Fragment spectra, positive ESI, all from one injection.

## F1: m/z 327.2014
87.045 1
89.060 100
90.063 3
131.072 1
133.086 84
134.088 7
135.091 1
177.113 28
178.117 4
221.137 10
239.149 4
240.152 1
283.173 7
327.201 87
Composition C14H31O8+; not identified further. (p = 1.00). tR 2.3 min.

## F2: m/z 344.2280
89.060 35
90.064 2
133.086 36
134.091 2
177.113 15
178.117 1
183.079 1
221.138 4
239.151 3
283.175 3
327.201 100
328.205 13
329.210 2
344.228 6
[M+NH4]+ of C14H30O8: heptaethylene glycol, OCCOCCOCCOCCOCCOCCOCCO. (p = 0.97). tR 2.3 min.
Candidates for C14H30O8 [M+NH4]+, with the chance of each: heptaethylene glycol, OCCOCCOCCOCCOCCOCCOCCO (97%); other (3%)

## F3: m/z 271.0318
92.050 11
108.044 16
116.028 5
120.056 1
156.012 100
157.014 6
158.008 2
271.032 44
C9H10N4O2S2, seen as [M+H]+. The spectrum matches sulfamethizole, Cc1nnc(NS(=O)(=O)c2ccc(N)cc2)s1 (MSI level 2). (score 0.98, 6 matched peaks). tR 2.5 min.

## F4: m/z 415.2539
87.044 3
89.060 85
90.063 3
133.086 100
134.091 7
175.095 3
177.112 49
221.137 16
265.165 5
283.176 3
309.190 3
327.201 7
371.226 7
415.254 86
C18H38O10, seen as [M+H]+. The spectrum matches Nonaethylene glycol, OCCOCCOCCOCCOCCOCCOCCOCCOCCO (MSI level 2). tR 2.6 min.

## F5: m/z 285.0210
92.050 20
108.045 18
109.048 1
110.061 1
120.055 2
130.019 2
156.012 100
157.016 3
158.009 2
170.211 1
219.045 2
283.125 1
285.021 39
Sulfachloropyridazine, C10H9ClN4O2S, [M+H]+, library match (level 2). SMILES Nc1ccc(S(=O)(=O)Nc2ccc(Cl)nn2)cc1 Could also be Sulfaclozine (Nc1ccc(S(=O)(=O)Nc2cncc(Cl)n2)cc1). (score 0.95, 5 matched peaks). tR 2.8 min.

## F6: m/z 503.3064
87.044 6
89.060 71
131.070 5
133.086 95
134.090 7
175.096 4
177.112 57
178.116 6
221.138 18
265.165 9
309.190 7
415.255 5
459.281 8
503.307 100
[M+H]+, C22H46O12, C(COCCOCCOCCOCCOCCOCCOCCO)OCCOCCOCCO, undecaethylene glycol [level 2]. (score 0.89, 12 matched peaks). tR 2.8 min.

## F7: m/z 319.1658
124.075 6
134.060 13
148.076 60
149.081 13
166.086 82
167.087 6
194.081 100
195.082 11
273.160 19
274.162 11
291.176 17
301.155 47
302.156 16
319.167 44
Likely formula C17H22N2O4 ([M+H]+, ion C17H23N2O4+). (p = 0.93). tR 3.4 min.

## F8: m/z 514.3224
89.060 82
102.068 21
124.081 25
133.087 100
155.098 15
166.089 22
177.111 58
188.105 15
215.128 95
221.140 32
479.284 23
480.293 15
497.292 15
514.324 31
Composition C23H48NO11+; not identified further. (p = 0.95). tR 3.8 min.

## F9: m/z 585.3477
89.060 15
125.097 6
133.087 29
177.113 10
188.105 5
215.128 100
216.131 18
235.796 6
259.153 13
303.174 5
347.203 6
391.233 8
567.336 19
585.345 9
Likely formula C27H52O13 ([M+H]+, ion C27H53O13+). (p = 0.92). tR 3.9 min.
Candidates for C27H52O13 [M+H]+, with the chance of each: O=C(O)CCCCCCCC(=O)OCCOCCOCCOCCOCCOCCOCCOCCOCCO (in silico) (17%); O=C(CCCCCCCC(=O)OCCOCCOCCOCCOCCO)OCCOCCOCCOCCO (in silico) (4%); other (79%)

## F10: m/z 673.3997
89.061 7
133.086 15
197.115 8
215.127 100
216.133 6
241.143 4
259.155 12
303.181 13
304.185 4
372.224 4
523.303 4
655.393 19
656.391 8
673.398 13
Likely formula C31H60O15 ([M+H]+, ion C31H61O15+). (p = 0.95). tR 4.0 min.
Candidates for C31H60O15 [M+H]+, with the chance of each: O=C(O)CCCCCCCC(=O)OCCOCCOCCOCCOCCOCCOCCOCCOCCOCCOCCO (in silico) (22%); other (78%)

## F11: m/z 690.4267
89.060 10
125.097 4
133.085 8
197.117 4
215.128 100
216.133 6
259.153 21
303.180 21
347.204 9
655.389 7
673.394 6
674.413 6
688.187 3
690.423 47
Likely formula C31H60O15 ([M+NH4]+, ion C31H64NO15+). (p = 0.92). tR 4.0 min.
Candidates for C31H60O15 [M+NH4]+, with the chance of each: O=C(O)CCCCCCCC(=O)OCCOCCOCCOCCOCCOCCOCCOCCOCCOCCOCCO (in silico) (19%); other (81%)

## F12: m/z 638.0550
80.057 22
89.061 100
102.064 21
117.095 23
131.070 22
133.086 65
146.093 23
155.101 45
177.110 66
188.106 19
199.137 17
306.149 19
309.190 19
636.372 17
Formula C18H17FN7O16P ([M+H]+), rings plus double bonds: 14. No structure assigned. tR 4.0 min.

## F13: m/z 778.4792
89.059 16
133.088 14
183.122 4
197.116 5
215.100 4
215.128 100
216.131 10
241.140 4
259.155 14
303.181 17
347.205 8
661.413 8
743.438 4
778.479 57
Likely formula C35H68O17 ([M+NH4]+, ion C35H72NO17+). (p = 0.94). tR 4.0 min.
Candidates for C35H68O17 [M+NH4]+, with the chance of each: O=C(O)CCCCCCCC(=O)OCCOCCOCCOCCOCCOCCOCCOCCOCCOCCOCCOCCOCCO (in silico) (20%); other (80%)

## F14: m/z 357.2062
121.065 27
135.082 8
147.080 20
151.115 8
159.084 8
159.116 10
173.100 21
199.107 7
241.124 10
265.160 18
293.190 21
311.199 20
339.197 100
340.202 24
Composition C22H29O4+; not identified further. (p = 1.00). tR 4.1 min.

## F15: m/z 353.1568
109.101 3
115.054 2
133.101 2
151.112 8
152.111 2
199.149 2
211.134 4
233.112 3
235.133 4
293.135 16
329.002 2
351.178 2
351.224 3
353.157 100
Composition C16H26NaO7+; not identified further. (p = 0.94). tR 4.2 min.

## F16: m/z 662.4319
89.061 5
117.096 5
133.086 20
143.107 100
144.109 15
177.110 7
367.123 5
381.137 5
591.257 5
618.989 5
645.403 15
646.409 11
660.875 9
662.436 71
Composition C30H64NO14+; not identified further. (p = 0.93). tR 4.4 min.

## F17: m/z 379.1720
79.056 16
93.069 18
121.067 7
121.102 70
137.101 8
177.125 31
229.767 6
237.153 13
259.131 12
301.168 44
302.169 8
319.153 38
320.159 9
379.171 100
Likely formula C18H28O7 ([M+Na]+, ion C18H28NaO7+). (p = 0.94). tR 4.6 min.

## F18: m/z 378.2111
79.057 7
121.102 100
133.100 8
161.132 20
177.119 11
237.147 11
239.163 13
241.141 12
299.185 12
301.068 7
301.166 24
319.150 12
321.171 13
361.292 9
Likely formula C17H28O8 ([M+NH4]+, ion C17H32NO8+). Likely class: Carboxylic acids and derivatives. (p = 0.93). tR 4.6 min.
Candidates for C17H28O8 [M+NH4]+, with the chance of each: [5-acetyloxy-3,3-bis(2-acetyloxyethyl)pentyl] acetate, CC(=O)OCCC(CCOC(C)=O)(CCOC(C)=O)CCOC(C)=O (14%); 4,6,8-triacetyloxynonan-2-yl acetate, CC(=O)OC(C)CC(CC(CC(C)OC(C)=O)OC(C)=O)OC(C)=O (11%); [(2R,3R,4R,5S)-3,4,5-triacetyloxynonan-2-yl] acetate, CCCCC(OC(C)=O)C(OC(C)=O)C(OC(C)=O)C(C)OC(C)=O (6%); CC(=O)OCC(CCCCCC(COC(C)=O)OC(C)=O)OC(C)=O (in silico) (3%); other (66%)

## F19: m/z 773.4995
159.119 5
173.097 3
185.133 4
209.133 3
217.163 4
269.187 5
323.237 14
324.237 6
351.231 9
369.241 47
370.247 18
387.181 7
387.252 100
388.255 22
Composition C48H69O8+; not identified further. Likely class: Steroids and steroid derivatives. (p = 0.93). tR 4.8 min.

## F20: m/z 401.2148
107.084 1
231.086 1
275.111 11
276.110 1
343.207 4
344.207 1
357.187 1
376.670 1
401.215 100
Likely formula C18H34O8 ([M+Na]+, ion C18H34NaO8+). (p = 0.98). tR 4.9 min.
Candidates for C18H34O8 [M+Na]+, with the chance of each: CCCCCCCC(=O)OCCOCCOCCOCCOCC(=O)O (48%); CCCCC(CC)C(=O)OCCOCCOCCOCCOCC(=O)O (25%); other (27%)

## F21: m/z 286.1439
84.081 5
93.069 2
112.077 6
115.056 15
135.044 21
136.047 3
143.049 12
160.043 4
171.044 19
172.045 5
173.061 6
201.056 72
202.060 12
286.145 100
Level 3: C17H19NO3 | [M+H]+ | Piperine or isomer | O=C(C=CC=Cc1ccc2c(c1)OCO2)N1CCCCC1. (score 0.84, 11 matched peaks). tR 5.0 min.

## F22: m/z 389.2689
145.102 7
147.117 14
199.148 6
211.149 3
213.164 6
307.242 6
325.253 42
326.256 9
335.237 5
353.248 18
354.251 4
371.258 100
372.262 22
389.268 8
Composition C24H37O4+; not identified further. (p = 1.00). tR 5.1 min.

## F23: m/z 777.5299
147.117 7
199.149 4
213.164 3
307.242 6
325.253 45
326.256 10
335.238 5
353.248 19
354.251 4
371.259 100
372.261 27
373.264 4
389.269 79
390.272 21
Composition C48H73O8+; not identified further. (p = 1.00). tR 5.1 min.

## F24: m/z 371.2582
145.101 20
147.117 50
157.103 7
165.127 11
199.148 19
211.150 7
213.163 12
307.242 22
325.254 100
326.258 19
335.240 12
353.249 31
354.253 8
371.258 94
Composition C24H35O3+; not identified further. Possibly formed in the source. (p = 1.00). tR 5.2 min.

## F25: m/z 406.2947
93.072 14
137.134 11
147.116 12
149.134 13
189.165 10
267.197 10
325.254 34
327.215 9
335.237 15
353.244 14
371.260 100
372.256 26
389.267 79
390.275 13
Composition C24H40NO4+; not identified further. (p = 1.00). tR 5.2 min.

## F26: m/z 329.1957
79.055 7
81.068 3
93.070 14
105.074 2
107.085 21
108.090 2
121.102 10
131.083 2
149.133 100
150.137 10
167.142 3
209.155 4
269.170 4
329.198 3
Likely formula C17H28O6 ([M+H]+, ion C17H29O6+). (p = 0.90). tR 5.2 min.

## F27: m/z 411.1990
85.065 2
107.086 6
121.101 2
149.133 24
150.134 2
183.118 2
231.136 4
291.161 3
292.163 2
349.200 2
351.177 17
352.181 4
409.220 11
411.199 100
Likely formula C19H32O8 ([M+Na]+, ion C19H32NaO8+). (p = 0.94). tR 5.2 min.

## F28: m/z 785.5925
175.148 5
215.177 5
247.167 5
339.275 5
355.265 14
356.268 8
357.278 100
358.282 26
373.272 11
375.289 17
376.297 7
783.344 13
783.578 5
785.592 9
Composition C48H81O8+; not identified further. (p = 1.00). tR 5.4 min.

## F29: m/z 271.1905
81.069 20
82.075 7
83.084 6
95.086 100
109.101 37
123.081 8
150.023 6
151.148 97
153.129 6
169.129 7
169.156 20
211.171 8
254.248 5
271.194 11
Likely formula C15H26O4 ([M+H]+, ion C15H27O4+). (p = 0.91). tR 5.6 min.
Candidates for C15H26O4 [M+H]+, with the chance of each: [(Z)-2-acetyloxyundec-5-enyl] acetate, CCCCCC=CCCC(COC(C)=O)OC(C)=O (8%); CC(=O)OCCC1C(C)(C)CCCC1(C)OC(C)=O (4%); CCCCCC=CCC(CCOC(C)=O)OC(C)=O (in silico) (3%); other (85%)

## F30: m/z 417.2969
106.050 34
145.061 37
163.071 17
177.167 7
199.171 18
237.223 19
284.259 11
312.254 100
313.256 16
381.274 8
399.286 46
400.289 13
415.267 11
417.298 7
Likely formula C21H40N2O6 ([M+H]+, ion C21H41N2O6+). Likely class: Carboxylic acids and derivatives. (p = 0.96). tR 5.6 min.
Candidates for C21H40N2O6 [M+H]+, with the chance of each: CCCCCCCCCCCCCC(O)CC(=O)NCC(=O)NC(CO)C(=O)O (in silico) (20%); CC(C)CCCCCCCCCCC(O)CC(=O)NCC(=O)NC(CO)C(=O)O (in silico) (4%); other (76%)

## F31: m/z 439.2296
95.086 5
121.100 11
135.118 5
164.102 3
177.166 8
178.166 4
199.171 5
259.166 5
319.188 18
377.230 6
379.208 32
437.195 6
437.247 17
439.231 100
Likely formula C21H36O8 ([M+Na]+, ion C21H36NaO8+). (p = 0.94). tR 5.7 min.

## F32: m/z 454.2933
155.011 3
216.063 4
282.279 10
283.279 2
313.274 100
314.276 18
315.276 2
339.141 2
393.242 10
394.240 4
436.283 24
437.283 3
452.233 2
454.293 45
[M+H]+ of LPE 16:0, C21H44NO7P (rule-based lipid annotation). tR 5.8 min.

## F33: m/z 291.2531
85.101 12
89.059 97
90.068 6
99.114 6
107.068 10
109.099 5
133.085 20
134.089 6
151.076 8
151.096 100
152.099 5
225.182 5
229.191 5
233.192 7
Likely formula C16H34O4 ([M+H]+, ion C16H35O4+). (p = 0.95). tR 5.8 min.
Candidates for C16H34O4 [M+H]+, with the chance of each: 2-[2-(2-decoxyethoxy)ethoxy]ethanol, CCCCCCCCCCOCCOCCOCCO (30%); 2-[2-[2-(8-methylnonoxy)ethoxy]ethoxy]ethanol, CC(C)CCCCCCCOCCOCCOCCO (16%); 2-[2-[2-(7-methylnonoxy)ethoxy]ethoxy]ethanol, CCC(C)CCCCCCOCCOCCOCCO (6%); 2-[2-[2-(3-methylnonoxy)ethoxy]ethoxy]ethanol, CCCCCCC(C)CCOCCOCCOCCO (6%); other (42%)

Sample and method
Species: Homo sapiens
Instrument: maXis impact HD
Preparation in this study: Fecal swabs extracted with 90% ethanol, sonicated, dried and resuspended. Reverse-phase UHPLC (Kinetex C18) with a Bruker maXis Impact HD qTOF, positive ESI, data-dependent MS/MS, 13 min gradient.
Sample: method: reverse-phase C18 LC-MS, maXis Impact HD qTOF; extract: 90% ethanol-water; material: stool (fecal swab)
Title: American Gut Phase 1 - Metabolomics
Keywords: human, stool, fecal, metabolome
